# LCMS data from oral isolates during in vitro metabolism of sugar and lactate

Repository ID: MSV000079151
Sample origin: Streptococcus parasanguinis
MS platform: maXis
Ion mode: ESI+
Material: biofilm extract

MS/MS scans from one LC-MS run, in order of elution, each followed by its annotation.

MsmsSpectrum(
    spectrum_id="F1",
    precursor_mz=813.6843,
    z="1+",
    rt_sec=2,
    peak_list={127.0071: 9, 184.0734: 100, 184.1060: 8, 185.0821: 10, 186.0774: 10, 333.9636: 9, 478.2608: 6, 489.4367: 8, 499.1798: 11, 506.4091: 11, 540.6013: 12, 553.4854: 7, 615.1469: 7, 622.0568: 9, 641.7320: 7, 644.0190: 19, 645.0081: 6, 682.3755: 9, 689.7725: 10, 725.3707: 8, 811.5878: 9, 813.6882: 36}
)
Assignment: Lipid: SM 42:2;O2 (C47H93N2O6P, [M+H]+).

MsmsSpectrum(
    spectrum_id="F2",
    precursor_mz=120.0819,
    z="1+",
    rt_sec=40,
    peak_list={102.0467: 9, 103.0536: (44, "C8H7+ loss of NH3"), 105.0742: 10, 117.0607: 7, 118.0641: 9, 120.0806: (100, "C8H10N+ (precursor)")}
)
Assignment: Composition C8H10N+; not identified further. (p = 1.00)

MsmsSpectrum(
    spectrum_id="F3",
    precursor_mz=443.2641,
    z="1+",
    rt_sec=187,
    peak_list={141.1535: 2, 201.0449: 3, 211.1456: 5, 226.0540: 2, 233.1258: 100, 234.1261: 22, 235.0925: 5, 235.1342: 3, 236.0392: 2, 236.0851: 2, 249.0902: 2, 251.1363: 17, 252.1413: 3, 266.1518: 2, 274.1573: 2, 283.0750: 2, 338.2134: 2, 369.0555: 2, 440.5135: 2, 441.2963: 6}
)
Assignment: Composition C22H36N4NaO4+; not identified further. (p = 0.97)

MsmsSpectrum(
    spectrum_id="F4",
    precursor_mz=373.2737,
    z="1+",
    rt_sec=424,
    peak_list={95.0848: (14, "C7H11+"), 133.1011: (14, "C10H13+"), 135.1175: (15, "C10H15+"), 170.1085: 10, 171.1158: (16, "C13H15+"), 185.1299: (10, "C14H17+ loss of C10H20O3"), 199.1480: (16, "C15H19+ loss of C9H18O3"), 209.1419: 10, 213.1633: (17, "C16H21+ loss of C8H16O3"), 239.1756: 20, 247.9328: 17, 254.2003: 36, 259.1670: (13, "C17H23O2+ loss of C7H14O"), 265.1466: 10, 337.2515: (11, "C24H33O+ loss of 2 H2O"), 338.9974: 17, 355.2624: (100, "C24H35O2+ loss of H2O"), 356.2659: 37, 356.3012: 11, 357.2721: 12, 370.0391: 11, 373.2728: (67, "C24H37O3+ (precursor)")}
)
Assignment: Composition C24H37O3+; not identified further. Likely class: Steroids and steroid derivatives. (p = 0.91)

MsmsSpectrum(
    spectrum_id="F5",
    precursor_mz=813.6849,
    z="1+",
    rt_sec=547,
    peak_list={125.0094: 15, 164.0684: (10, "C9H10NO2+"), 166.0628: 9, 184.0736: 100, 185.0738: 14, 353.0458: 11, 393.2984: 11, 397.0132: 10, 446.9617: 10, 479.1879: 9, 504.2120: 10, 538.2296: 9, 578.9084: 9, 590.2013: 12, 610.9579: 9, 624.7693: 9, 630.1883: 11, 649.9094: 9, 727.5156: 10, 811.1124: 9, 811.6396: 11, 813.6782: (22, "C47H94N2O6P+ (precursor)")}
)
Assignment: SM 42:2;O2, C47H93N2O6P, [M+H]+; sphingomyelin by its class-specific fragments.

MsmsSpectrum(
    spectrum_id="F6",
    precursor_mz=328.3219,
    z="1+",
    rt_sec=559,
    peak_list={100.0740: (16, "C5H10NO+"), 107.9725: 8, 136.9321: 9, 172.9915: 7, 176.9692: 10, 193.9887: 7, 196.8599: 7, 208.9377: 8, 210.9071: 7, 246.8842: 6, 268.2994: (7, "C18H38N+ loss of C2H4O2"), 282.2875: 8, 285.2813: (10, "C18H37O2+ loss of C2H5N"), 286.2787: 7, 289.1481: 8, 301.0827: 10, 308.1756: 8, 310.2368: 9, 310.3106: (79, "C20H40NO+ loss of H2O"), 311.3131: 48, 313.3080: 7, 328.3197: (100, "C20H42NO2+ (precursor)")}
)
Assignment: Composition C20H42NO2+; not identified further. (p = 0.98)

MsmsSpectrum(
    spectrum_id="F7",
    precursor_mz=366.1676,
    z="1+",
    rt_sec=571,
    peak_list={130.1585: (22, "C8H20N+"), 143.1193: (9, "C7H15N2O+"), 144.1188: 4, 151.1172: 4, 165.9784: 4, 169.9917: 4, 189.1572: 4, 194.0085: (24, "C9H8NS2+ loss of C9H20N2O"), 199.1796: (100, "C11H23N2O+ loss of C7H5NS2"), 200.1856: 15, 211.1065: 4, 227.0638: 4, 237.0143: (43, "C10H9N2OS2+ loss of C8H19N"), 251.9096: 5, 292.9744: 3, 300.0061: 6, 317.1451: 4, 327.2292: 3, 346.0692: 4, 350.2692: 5, 364.3113: 7, 366.1673: (10, "C18H28N3OS2+ (precursor)")}
)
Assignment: Ion C18H28N3OS2+, likely [M+H]+ of C18H27N3OS2; structure open. (p = 0.92)

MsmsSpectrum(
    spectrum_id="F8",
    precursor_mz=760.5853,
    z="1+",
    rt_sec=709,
    peak_list={184.0741: 100, 185.0829: 15, 216.9326: 16, 234.9190: 18, 242.9385: 11, 258.9391: 11, 270.9827: 15, 280.2667: 12, 349.2165: 14, 370.1967: 13, 412.9126: 11, 465.2247: 13, 466.9605: 12, 496.3784: 12, 512.8204: 12, 513.3659: (13, "C29H54O5P+"), 689.5117: (12, "C38H74O8P+ loss of C4H9N"), 692.4622: 12, 753.8444: 13, 756.5625: 12, 758.6355: 16, 760.5809: (45, "C42H83NO8P+ (precursor)")}
)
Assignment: Level 3: PC 34:1 | C42H82NO8P | [M+H]+.

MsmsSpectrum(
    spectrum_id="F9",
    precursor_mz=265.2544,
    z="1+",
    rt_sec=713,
    peak_list={95.0894: 5, 109.1014: (11, "C8H13+ loss of C10H20O"), 110.1058: 5, 111.0764: 5, 121.1018: (12, "C9H13+ loss of C9H20O"), 135.1156: (9, "C10H15+ loss of C8H18O"), 139.1160: 5, 149.1330: (8, "C11H17+ loss of C7H16O"), 163.1514: 10, 165.1617: (9, "C12H21+ loss of C6H12O"), 169.1522: 5, 171.1823: 6, 177.1637: (5, "C13H21+ loss of C5H12O"), 179.1813: 7, 181.1523: 5, 205.1966: (8, "C15H25+ loss of C3H8O"), 219.2130: 6, 247.2400: (68, "C18H31+ loss of H2O"), 248.2450: 8, 249.2447: 8, 263.2351: 8, 265.2521: (100, "C18H33O+ (precursor)")}
)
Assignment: Composition C18H33O+; not identified further. (p = 1.00)

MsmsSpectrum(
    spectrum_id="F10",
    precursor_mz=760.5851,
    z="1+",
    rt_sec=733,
    peak_list={150.1282: (12, "C10H16N+"), 162.9565: 13, 184.0725: (100, "C5H15NO4P+"), 247.0158: 13, 270.9826: 12, 294.9368: 13, 321.1845: 12, 336.9234: 12, 399.2094: 30, 400.2199: 12, 404.2155: 13, 436.3433: (14, "C26H46NO4+"), 437.3250: (15, "C26H45O5+"), 439.1289: 14, 461.2966: 12, 479.3322: 14, 517.9029: 16, 535.8643: 13, 592.1908: 13, 689.8197: 13, 718.5903: 16, 760.5787: (53, "C42H83NO8P+ (precursor)")}
)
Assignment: [M+H]+ of PC 34:1, C42H82NO8P (rule-based lipid annotation).

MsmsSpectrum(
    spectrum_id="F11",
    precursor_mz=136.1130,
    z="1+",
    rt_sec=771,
    peak_list={104.0489: 3, 106.0662: (9, "C7H8N+ loss of C2H6"), 107.0606: 3, 115.0564: 3, 118.0666: 3, 119.0721: 2, 120.0822: (14, "C8H10N+ loss of CH4"), 121.0083: 2, 121.0886: 43, 122.0917: 5, 122.1120: 3, 133.0869: 2, 134.0959: 9, 136.1122: (100, "C9H14N+ (precursor)")}
)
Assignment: Composition C9H14N+; not identified further. Likely class: Pyridines and derivatives. (p = 1.00)

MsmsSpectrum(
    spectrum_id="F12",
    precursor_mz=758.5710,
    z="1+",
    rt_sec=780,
    peak_list={124.9956: 18, 150.1245: 11, 164.0100: (9, "C4H7NO4P+"), 184.0726: (100, "C5H15NO4P+"), 185.0756: 25, 236.1529: 10, 239.2303: 12, 264.2738: 10, 270.9778: 10, 323.2565: (10, "C20H35O3+"), 334.2256: 9, 503.3506: (9, "C27H52O6P+"), 542.4818: 15, 549.5130: 9, 575.5045: (10, "C37H67O4+ loss of C5H14NO4P"), 693.5831: 9, 725.5667: 11, 726.5560: 9, 742.5702: 9, 755.6210: 12, 756.5525: 12, 758.5638: (78, "C42H81NO8P+ (precursor)")}
)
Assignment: Level 3: PC 34:2 | C42H80NO8P | [M+H]+.

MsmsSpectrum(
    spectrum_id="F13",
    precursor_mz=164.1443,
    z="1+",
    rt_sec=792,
    peak_list={94.0669: 4, 95.0752: 4, 103.0564: 4, 105.0561: 4, 120.0845: 8, 121.0883: 4, 122.0932: 4, 124.0749: 4, 132.0807: 3, 134.0971: (13, "C9H12N+ loss of C2H6"), 135.1039: 47, 136.1102: (13, "C9H14N+ loss of C2H4"), 137.1046: 4, 139.0620: 3, 144.0819: 4, 148.1117: (8, "C10H14N+ loss of CH4"), 149.1189: 18, 150.1135: 4, 153.0760: 2, 162.1015: 3, 162.1269: 3, 164.1434: (100, "C11H18N+ (precursor)")}
)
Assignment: Ion C11H18N+, likely [M+H]+ of C11H17N; structure open. Likely class: Pyridines and derivatives. (p = 0.95)

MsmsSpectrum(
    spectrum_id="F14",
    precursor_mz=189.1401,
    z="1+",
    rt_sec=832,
    peak_list={109.0798: 9, 116.9512: 9, 117.0696: (7, "C9H9+ loss of C3H8N2"), 119.9663: 6, 120.0818: (7, "C8H10N+ loss of C4H7N"), 134.0967: (42, "C9H12N+ loss of C3H5N"), 135.1060: 9, 144.0808: (6, "C10H10N+ loss of C2H7N"), 148.1063: 13, 149.1198: 38, 149.9356: 5, 150.1223: 20, 151.0318: 4, 159.0978: 7, 160.1110: (9, "C11H14N+ loss of CH3N"), 161.1098: 7, 173.1068: (7, "C11H13N2+ loss of CH4"), 174.1140: 8, 189.1388: (100, "C12H17N2+ (precursor)")}
)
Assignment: Composition C12H17N2+; not identified further. (p = 0.99)

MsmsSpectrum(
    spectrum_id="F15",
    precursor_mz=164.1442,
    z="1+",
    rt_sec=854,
    peak_list={91.0515: 1, 104.0490: 2, 106.0664: (2, "C7H8N+ loss of C4H10"), 118.0645: 3, 120.0819: (4, "C8H10N+ loss of C3H8"), 121.0741: 3, 121.0906: 5, 122.0879: 2, 123.1016: 3, 133.0778: 2, 134.0968: (24, "C9H12N+ loss of C2H6"), 135.1040: 44, 135.1729: 1, 136.1087: 14, 136.9651: 1, 146.0825: 3, 147.0837: 2, 148.1125: (8, "C10H14N+ loss of CH4"), 149.1199: 20, 151.1274: 2, 162.1288: 6, 164.1439: (100, "C11H18N+ (precursor)")}
)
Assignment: Ion C11H18N+, likely [M+H]+ of C11H17N; structure open. (p = 0.95)

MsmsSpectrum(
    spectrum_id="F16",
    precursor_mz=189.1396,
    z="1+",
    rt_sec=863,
    peak_list={120.0777: 10, 134.0971: (59, "C9H12N+ loss of C3H5N"), 135.0997: 8, 148.1162: 9, 149.1203: 76, 150.1229: 17, 151.1201: 7, 157.0937: 7, 158.0981: 8, 159.0855: 6, 160.1113: (12, "C11H14N+ loss of CH3N"), 161.1000: 15, 161.1227: 8, 161.1480: 7, 172.1162: 8, 173.1071: (6, "C11H13N2+ loss of CH4"), 174.1291: 15, 176.1341: 7, 186.1834: 8, 189.1391: (100, "C12H17N2+ (precursor)")}
)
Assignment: Composition C12H17N2+; not identified further. (p = 0.98)
